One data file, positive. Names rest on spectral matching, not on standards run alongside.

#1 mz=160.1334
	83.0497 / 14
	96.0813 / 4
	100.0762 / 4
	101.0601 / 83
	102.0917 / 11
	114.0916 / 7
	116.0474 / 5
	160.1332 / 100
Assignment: Composition C8H18NO2+; not identified further. It comes off at 19 s.
Possible structures for C8H18NO2 [M]+ (probability): (2-hydroxy-4-oxopentyl)-trimethylazanium, CC(=O)CC(O)C[N+](C)(C)C 0.46; something else 0.54
Fragment ions: 160.1332 precursor; 114.0916 C6H12NO+ (C2H6O lost); 102.0917 C5H12NO+ (C3H6O lost); 101.0601 C5H9O2+ (C3H9N lost); 100.0762 C5H10NO+ (C3H8O lost); 96.0813 C6H10N+ (C2H8O2 lost); 83.0497 C5H7O+ (C3H11NO lost)

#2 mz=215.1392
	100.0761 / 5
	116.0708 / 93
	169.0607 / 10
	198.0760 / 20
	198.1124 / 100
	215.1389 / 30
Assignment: Composition C10H19N2O3+; not identified further. It comes off at 21 s.
Fragment ions: 215.1389 precursor; 198.1124 C10H16NO3+ (NH3 lost); 116.0708 C5H10NO2+ (C5H9NO lost); 100.0761 C5H10NO+

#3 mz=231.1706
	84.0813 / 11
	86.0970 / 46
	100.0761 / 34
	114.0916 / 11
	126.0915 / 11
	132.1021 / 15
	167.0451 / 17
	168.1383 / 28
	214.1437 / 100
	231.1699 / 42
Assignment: C11H23N2O3+; most likely C11H22N2O3 as [M+H]+. No structure assigned. It comes off at 21 s.
Possible structures for C11H22N2O3 [M+H]+ (probability): 2-(5-aminopentanoylamino)-4-methylpentanoic acid, CC(C)CC(NC(=O)CCCCN)C(=O)O 0.39; something else 0.61
Fragment ions: 231.1699 precursor; 214.1437 C11H20NO3+ (NH3 lost); 168.1383 C10H18NO+ (CH5NO2 lost); 132.1021 C6H14NO2+ (C5H9NO lost); 126.0915 C7H12NO+; 114.0916 C6H12NO+; 100.0761 C5H10NO+; 86.0970 C5H12N+; 84.0813 C5H10N+

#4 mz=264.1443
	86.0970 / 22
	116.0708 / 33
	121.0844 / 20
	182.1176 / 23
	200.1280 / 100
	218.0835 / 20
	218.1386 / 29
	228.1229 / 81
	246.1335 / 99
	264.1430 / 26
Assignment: C11H22NO6+; most likely C11H21NO6 as [M+H]+. No structure assigned. It comes off at 23 s.
Possible structures for C11H21NO6 [M+H]+ (probability): CC(C)CC(NCC(=O)C(O)C(O)CO)C(=O)O 0.18; something else 0.82
Fragment ions: 264.1430 precursor; 246.1335 C11H20NO5+ (H2O lost); 228.1229 C11H18NO4+ (2 H2O lost); 218.1386 C10H20NO4+ (CH2O2 lost); 200.1280 C10H18NO3+ (CH2O2 + H2O lost); 182.1176 C10H16NO2+ (CH6O4 lost); 116.0708 C5H10NO2+; 86.0970 C5H12N+

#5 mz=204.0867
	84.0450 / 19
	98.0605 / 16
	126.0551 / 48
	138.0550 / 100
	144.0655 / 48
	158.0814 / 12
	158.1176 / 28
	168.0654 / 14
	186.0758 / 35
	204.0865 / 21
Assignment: Composition C8H14NO5+; not identified further. It comes off at 23 s.
Fragment ions: 204.0865 precursor; 186.0758 C8H12NO4+ (H2O lost); 168.0654 C8H10NO3+ (2 H2O lost); 158.0814 C7H12NO3+ (CH2O2 lost); 144.0655 C6H10NO3+ (C2H4O2 lost); 138.0550 C7H8NO2+ (CH6O3 lost); 126.0551 C6H8NO2+ (C2H6O3 lost); 98.0605 C5H8NO+; 84.0450 C4H6NO+

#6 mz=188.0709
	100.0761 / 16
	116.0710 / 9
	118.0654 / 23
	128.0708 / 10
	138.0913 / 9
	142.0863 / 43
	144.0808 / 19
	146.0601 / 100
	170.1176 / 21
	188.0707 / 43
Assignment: Composition C11H10NO2+; not identified further. It comes off at 24 s.
Fragment ions: 188.0707 precursor; 146.0601 C9H8NO+ (C2H2O lost); 144.0808 C10H10N+ (CO2 lost); 118.0654 C8H8N+ (C3H2O2 lost)

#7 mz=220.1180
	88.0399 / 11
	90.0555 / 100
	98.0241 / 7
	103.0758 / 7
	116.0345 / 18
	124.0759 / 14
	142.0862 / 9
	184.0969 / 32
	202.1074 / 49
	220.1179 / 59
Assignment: [M+H]+, C9H17NO5, CC(C)(CO)C(O)C(=O)NCCC(=O)O, pantothenic acid [level 2]. It comes off at 25 s.
Fragment ions: 220.1179 precursor; 202.1074 C9H16NO4+ (H2O lost); 184.0969 C9H14NO3+ (2 H2O lost); 142.0862 C7H12NO2+ (C2H6O3 lost); 124.0759 C7H10NO+ (C2H8O4 lost); 116.0345 C4H6NO3+; 103.0758 C5H11O2+; 98.0241 C4H4NO2+; 90.0555 C3H8NO2+

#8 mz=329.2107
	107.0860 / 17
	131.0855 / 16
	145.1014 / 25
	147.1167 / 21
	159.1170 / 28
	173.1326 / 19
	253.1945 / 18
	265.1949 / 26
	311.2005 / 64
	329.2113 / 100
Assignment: Composition C21H29O3+; not identified further. It comes off at 231 s.
Fragment ions: 329.2113 precursor; 311.2005 C21H27O2+ (H2O lost); 265.1949 C20H25+ (CH2O2 + H2O lost); 253.1945 C19H25+ (C2H4O3 lost); 173.1326 C13H17+; 159.1170 C12H15+; 147.1167 C11H15+; 145.1014 C11H13+; 131.0855 C10H11+; 107.0860 C8H11+

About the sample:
Source: Mus musculus
Mass spectrometer: Q Exactive
Study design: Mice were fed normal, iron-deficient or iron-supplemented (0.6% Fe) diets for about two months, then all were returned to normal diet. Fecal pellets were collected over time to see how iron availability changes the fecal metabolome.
This injection: time: day 33; health: healthy; method: C18 reverse phase, ESI positive, Q Exactive, microflow; material: feces; treatment: normal diet (control); diet phase: returned to normal diet; extract: methanol-water (4:1)
Dataset: 09182020 Mouse diet study microflow
